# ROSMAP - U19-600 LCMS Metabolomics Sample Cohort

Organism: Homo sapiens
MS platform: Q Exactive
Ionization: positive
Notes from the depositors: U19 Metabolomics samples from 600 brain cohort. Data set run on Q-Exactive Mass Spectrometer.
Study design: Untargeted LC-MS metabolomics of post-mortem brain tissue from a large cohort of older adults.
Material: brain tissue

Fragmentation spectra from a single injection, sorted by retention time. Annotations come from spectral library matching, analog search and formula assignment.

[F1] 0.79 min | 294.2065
vs (> 50 %)	58.0660 [C3H8N+]
s (15–50 %)	276.1957 [C17H26NO2+ loss of H2O]
m (4–15 %)	59.0695 171.0806 213.1285 [C15H17O+ loss of C2H11NO2] 294.2070 [C17H28NO3+ (precursor)]
w (≤ 4 %)	77.0277 77.8716 121.0654 131.9155 244.0191
C17H28NO3+; most likely C17H27NO3 as [M+H]+. No structure assigned. Confidence 0.98.
Chance of each structure for C17H27NO3 [M+H]+: COc1ccc(C(CN(C)C)C2(O)CCCC(O)C2)cc1, p=0.05; Venlafaxine N-Oxide, COc1ccc(C(C[N+](C)(C)[O-])C2(O)CCCCC2)cc1, p=0.04; CC1=C2CCC(C)(O)C2C2OC(=O)C(CN(C)C)C2CC1, p=0.03; not listed, p=0.88

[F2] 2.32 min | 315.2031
vs (> 50 %)	141.0912 [C8H13O2+] 315.2029 [C14H27N4O4+ (precursor)]
s (15–50 %)	70.0659 [C4H8N+] 116.0709 [C5H10NO2+] 158.0925 [C6H12N3O2+] 175.1192 [C6H15N4O2+]
m (4–15 %)	60.0565 81.0706 84.0814 [C5H10N+] 86.0970 [C5H12N+] 95.0862 102.0918 115.0871 [C5H11N2O+] 130.0976 [C5H12N3O+] 140.1071 142.0945 149.0596 153.1022 176.1225 256.1542 [C13H22NO4+ loss of CH5N3] 280.1651 297.1924 [C14H25N4O3+ loss of H2O]
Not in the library, but it fragments like a known compound (CCCC=CC(=O)NC(CCCNC(=N)N)C(=O)O) offset by +44.0262 = +C2H4O. 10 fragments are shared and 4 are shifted. That gives C14H26N4O4 ([M+H]+). The formula is firmer than the structure.

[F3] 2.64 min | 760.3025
vs (> 50 %)	173.0600 [C11H9O2+] 205.0861 [C12H13O3+]
s (15–50 %)	110.0718 167.0706 [C9H11O3+] 217.0859 [C13H13O3+] 235.0966 [C13H15O4+] 265.1071 [C14H17O5+]
m (4–15 %)	70.0658 91.8887 103.9456 112.1208 145.0650 [C10H9O+] 146.9372 159.0809 [C11H11O+] 190.0627 [C11H10O3+•] 206.0896 226.1821 247.0968 [C14H15O4+] 348.3402 453.2951 660.2494 714.8340
Composition C34H50NO18+; not identified further. Likely class: Lignan glycosides. Confidence 1.00.

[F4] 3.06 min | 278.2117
vs (> 50 %)	58.0660 [C3H8N+]
s (15–50 %)	260.2010 [C17H26NO+ loss of H2O]
m (4–15 %)	121.0651 [C8H9O+] 147.0806 [C10H11O+] 215.1430 [C15H19O+ loss of C2H9NO] 278.2115 [C17H28NO2+ (precursor)]
w (≤ 4 %)	59.0693 261.2049
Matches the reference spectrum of Venlafaxine. Formula C17H27NO2, ion [M+H]+, structure COc1ccc(C(CN(C)C)C2(O)CCCCC2)cc1. Alternative with the same formula: Zenidolol (Cc1ccc(OCC(O)C(C)NC(C)C)c2c1CCC2).

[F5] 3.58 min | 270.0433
vs (> 50 %)	256.0275 [C10H10NO5S+ loss of CH2]
s (15–50 %)	270.0429 [C11H12NO5S+ (precursor)]
m (4–15 %)	150.0009 [C7H4NOS+] 167.0036 210.0222 [C9H8NO3S+ loss of C2H4O2] 257.0307
w (≤ 4 %)	59.0255 95.0862 101.0603 102.0701 107.0859 112.0918 149.0598 173.1095 214.2634 221.9243 258.0237
C11H12NO5S+; most likely C11H11NO5S as [M+H]+. No structure assigned. Confidence 0.80.

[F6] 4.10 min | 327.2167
vs (> 50 %)	71.0863 [C5H11+] 81.0705 [C6H9+] 109.1015 [C8H13+] 139.1119 [C9H15O+] 157.1225 [C9H17O2+] 293.2112 295.2268
s (15–50 %)	55.0550 [C4H7+] 67.0550 [C5H7+] 69.0706 [C5H9+] 79.0549 [C6H7+] 93.0704 [C7H9+] 95.0861 [C7H11+] 97.1017 [C7H13+] 99.0810 [C6H11O+] 107.0860 [C8H11+] 121.1015 [C9H13+] 147.1170 [C11H15+] 151.1117 [C10H15O+] 155.1068 [C9H15O2+] 173.1174 [C9H17O3+] 277.2169
Best ion formula, uncertain: C18H31O5+. Confidence 0.89.

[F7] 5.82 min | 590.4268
vs (> 50 %)	89.0603 133.0862
s (15–50 %)	57.0707 [C4H9+] 71.0863 [C5H11+] 85.1019 [C6H13+] 121.0651 [C8H9O+]
m (4–15 %)	87.0447 [C4H7O2+] 147.0805 [C10H11O+] 149.0961 [C10H13O+] 165.0912 [C10H13O2+] 177.1120 247.2056 [C17H27O+] 291.2320 [C19H31O2+]
w (≤ 4 %)	73.0655 131.0704 134.0896 135.0806 292.2355
C31H60NO9+; most likely C31H56O9 as [M+NH4]+. No structure assigned. Likely class: Phenol ethers. Confidence 0.97.
Chance of each structure for C31H56O9 [M+NH4]+: CCCCCCCCCc1ccc(OCCOCCOCCOCCOCCOCCOCCOCCO)cc1, p=0.42; CCCCCCC(C)(C)c1ccc(OCCOCCOCCOCCOCCOCCOCCOCCO)cc1, p=0.07; CCC(C)CCC(CC)c1ccc(OCCOCCOCCOCCOCCOCCOCCOCCO)cc1, p=0.03; not listed, p=0.48

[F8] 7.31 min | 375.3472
vs (> 50 %)	57.0707 [C4H9+] 59.0500 [C3H7O+] 71.0863 [C5H11+] 85.1018 [C6H13+] 90.9772
m (4–15 %)	56.0502 57.0343 [C3H5O+] 58.0740 67.0123 69.0706 [C5H9+] 97.1019 [C7H13+] 112.8727 117.0913 [C6H13O2+] 158.9642 207.0991
C22H47O4+; most likely C22H46O4 as [M+H]+. No structure assigned. Confidence 0.98.
Chance of each structure for C22H46O4 [M+H]+: 2-[2-[2-(11-methyldodecoxy)propoxy]propoxy]propan-1-ol, CC(C)CCCCCCCCCCOC(C)COC(C)COC(C)CO, p=0.09; CCCCCCCCCCCCCOCC(C)OCC(C)OCC(C)O (in silico), p=0.07; not listed, p=0.84

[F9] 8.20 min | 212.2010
vs (> 50 %)	83.0862 [C6H11+] 97.1018 [C7H13+] 170.1904 [C11H24N+ loss of C2H2O] 212.2010 [C13H26NO+ (precursor)]
s (15–50 %)	55.0551 [C4H7+] 60.0452 [C2H6NO+] 69.0706 [C5H9+] 171.1938
m (4–15 %)	57.0707 [C4H9+] 71.0862 [C5H11+] 72.0815 [C4H10N+] 86.0971 [C5H12N+] 88.0763 [C4H10NO+] 95.0861 [C7H11+] 98.1050 100.1125 [C6H14N+] 111.1172 [C8H15+] 129.0483 137.0965 145.0430 153.1276 [C10H17O+ loss of C3H9N] 153.1641 [C11H21+ loss of C2H5NO]
Composition C13H26NO+; not identified further. Confidence 1.00.
